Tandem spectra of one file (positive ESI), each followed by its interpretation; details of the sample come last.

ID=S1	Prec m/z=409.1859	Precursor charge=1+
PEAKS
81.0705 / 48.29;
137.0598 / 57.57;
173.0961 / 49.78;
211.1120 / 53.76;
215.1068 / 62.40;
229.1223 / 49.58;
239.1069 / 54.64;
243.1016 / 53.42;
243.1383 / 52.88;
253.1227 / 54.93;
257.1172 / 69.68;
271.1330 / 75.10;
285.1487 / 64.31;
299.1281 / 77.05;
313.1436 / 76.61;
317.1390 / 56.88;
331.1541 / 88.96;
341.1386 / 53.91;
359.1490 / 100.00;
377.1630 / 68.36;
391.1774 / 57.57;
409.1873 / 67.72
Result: The ion is C21H29O8+. (p = 1.00). It comes off at 7.2 min.
Peaks:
- 81.0705: C6H9+
- 137.0598: C8H9O2+
- 173.0961: C12H13O+
- 211.1120: C15H15O+
- 215.1068: C14H15O2+
- 229.1223: C15H17O2+
- 243.1016: C15H15O3+
- 243.1383: C16H19O2+
- 257.1172: C16H17O3+
- 271.1330: C17H19O3+
- 285.1487: C18H21O3+
- 299.1281: C18H19O4+
- 313.1436: C19H21O4+ loss of C2H8O4
- 317.1390: C18H21O5+ loss of C3H8O3
- 331.1541: C19H23O5+ loss of C2H6O3
- 341.1386: C20H21O5+ loss of CH8O3
- 359.1490: C20H23O6+ loss of CH6O2
- 391.1774: C21H27O7+ loss of H2O
- 409.1873: C21H29O8+ (precursor)

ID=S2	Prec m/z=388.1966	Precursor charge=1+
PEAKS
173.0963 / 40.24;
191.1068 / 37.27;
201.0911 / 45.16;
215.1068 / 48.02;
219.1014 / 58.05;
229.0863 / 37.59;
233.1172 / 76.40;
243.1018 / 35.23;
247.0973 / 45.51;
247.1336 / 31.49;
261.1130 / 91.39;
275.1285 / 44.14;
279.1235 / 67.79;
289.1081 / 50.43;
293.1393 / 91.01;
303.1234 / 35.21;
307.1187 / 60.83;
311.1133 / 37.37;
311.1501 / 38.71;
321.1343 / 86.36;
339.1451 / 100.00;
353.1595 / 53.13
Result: C18H30NO8+; most likely C18H26O8 as [M+NH4]+. No structure assigned. (p = 0.99). It comes off at 7.3 min.
Peaks:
- 173.0963: C12H13O+
- 191.1068: C12H15O2+
- 201.0911: C13H13O2+
- 243.1018: C15H15O3+
- 247.1336: C15H19O3+
- 261.1130: C15H17O4+
- 275.1285: C16H19O4+
- 279.1235: C15H19O5+
- 289.1081: C16H17O5+ loss of C2H13NO3
- 293.1393: C16H21O5+ loss of C2H9NO3
- 303.1234: C17H19O5+ loss of CH11NO3
- 307.1187: C16H19O6+ loss of C2H11NO2
- 311.1133: C15H19O7+ loss of C3H11NO
- 311.1501: C16H23O6+ loss of C2H7NO2
- 321.1343: C17H21O6+ loss of CH9NO2
- 339.1451: C17H23O7+ loss of CH7NO
- 353.1595: C18H25O7+ loss of H2O + NH3

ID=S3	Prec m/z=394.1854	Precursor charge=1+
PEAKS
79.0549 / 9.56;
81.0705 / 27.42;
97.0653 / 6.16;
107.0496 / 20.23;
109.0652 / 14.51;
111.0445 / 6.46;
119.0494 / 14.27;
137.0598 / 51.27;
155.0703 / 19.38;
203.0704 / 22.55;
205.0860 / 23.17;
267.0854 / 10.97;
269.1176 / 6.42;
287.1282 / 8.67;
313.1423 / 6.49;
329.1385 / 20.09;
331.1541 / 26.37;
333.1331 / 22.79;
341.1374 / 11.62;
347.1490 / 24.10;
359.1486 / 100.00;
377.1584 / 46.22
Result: C20H28NO7+; most likely C20H24O7 as [M+NH4]+. No structure assigned. (p = 0.98). It comes off at 7.3 min.
Peaks:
- 79.0549: C6H7+
- 81.0705: C6H9+
- 97.0653: C6H9O+
- 107.0496: C7H7O+
- 109.0652: C7H9O+
- 111.0445: C6H7O2+
- 119.0494: C8H7O+
- 137.0598: C8H9O2+
- 155.0703: C8H11O3+
- 203.0704: C12H11O3+
- 205.0860: C12H13O3+
- 269.1176: C17H17O3+
- 287.1282: C17H19O4+
- 329.1385: C19H21O5+ loss of CH7NO2
- 331.1541: C19H23O5+ loss of CH5NO2
- 333.1331: C18H21O6+ loss of C2H7NO
- 347.1490: C19H23O6+ loss of CH5NO
- 359.1486: C20H23O6+ loss of H2O + NH3

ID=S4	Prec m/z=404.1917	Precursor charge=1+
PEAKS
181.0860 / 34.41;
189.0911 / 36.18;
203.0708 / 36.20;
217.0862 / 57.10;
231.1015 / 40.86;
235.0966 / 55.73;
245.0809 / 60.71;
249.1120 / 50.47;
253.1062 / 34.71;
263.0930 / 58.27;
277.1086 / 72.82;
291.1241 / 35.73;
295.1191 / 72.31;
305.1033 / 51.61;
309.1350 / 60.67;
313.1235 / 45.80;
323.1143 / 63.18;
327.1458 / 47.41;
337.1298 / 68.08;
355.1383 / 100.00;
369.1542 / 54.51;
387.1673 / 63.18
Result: C18H30NO9+; most likely C18H26O9 as [M+NH4]+. No structure assigned. (p = 0.96). It comes off at 7.3 min.
Peaks:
- 181.0860: C10H13O3+
- 189.0911: C12H13O2+
- 203.0708: C12H11O3+
- 217.0862: C13H13O3+
- 277.1086: C15H17O5+
- 291.1241: C16H19O5+
- 295.1191: C15H19O6+
- 305.1033: C16H17O6+ loss of C2H13NO3
- 309.1350: C16H21O6+ loss of C2H9NO3
- 323.1143: C16H19O7+ loss of C2H11NO2
- 337.1298: C17H21O7+ loss of CH9NO2
- 355.1383: C17H23O8+ loss of CH7NO
- 369.1542: C18H25O8+ loss of H2O + NH3

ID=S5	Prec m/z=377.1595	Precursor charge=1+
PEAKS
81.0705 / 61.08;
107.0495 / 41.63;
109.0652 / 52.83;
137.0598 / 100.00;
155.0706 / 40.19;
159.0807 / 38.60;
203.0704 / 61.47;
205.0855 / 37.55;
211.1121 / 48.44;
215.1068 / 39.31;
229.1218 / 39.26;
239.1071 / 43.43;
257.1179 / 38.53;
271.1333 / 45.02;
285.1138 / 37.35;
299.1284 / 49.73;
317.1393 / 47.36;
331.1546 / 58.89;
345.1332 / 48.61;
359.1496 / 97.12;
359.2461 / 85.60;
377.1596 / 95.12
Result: The ion is C20H25O7+. Possibly formed in the source. (p = 1.00). It comes off at 7.3 min.
Peaks:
- 81.0705: C6H9+
- 107.0495: C7H7O+
- 109.0652: C7H9O+
- 137.0598: C8H9O2+
- 155.0706: C8H11O3+
- 159.0807: C11H11O+
- 203.0704: C12H11O3+
- 205.0855: C12H13O3+
- 211.1121: C15H15O+
- 215.1068: C14H15O2+
- 229.1218: C15H17O2+
- 239.1071: C16H15O2+
- 257.1179: C16H17O3+
- 271.1333: C17H19O3+
- 299.1284: C18H19O4+ loss of C2H6O3
- 317.1393: C18H21O5+ loss of C2H4O2
- 331.1546: C19H23O5+ loss of CH2O2
- 345.1332: C19H21O6+ loss of CH4O
- 359.1496: C20H23O6+ loss of H2O
- 377.1596: C20H25O7+ (precursor)

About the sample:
Source given for the study: environmental samples
Acquired on: Q Exactive
Extract: solid-phase extraction, PPL cartridge
Setting: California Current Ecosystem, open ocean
Material: seawater dissolved organic matter
Title: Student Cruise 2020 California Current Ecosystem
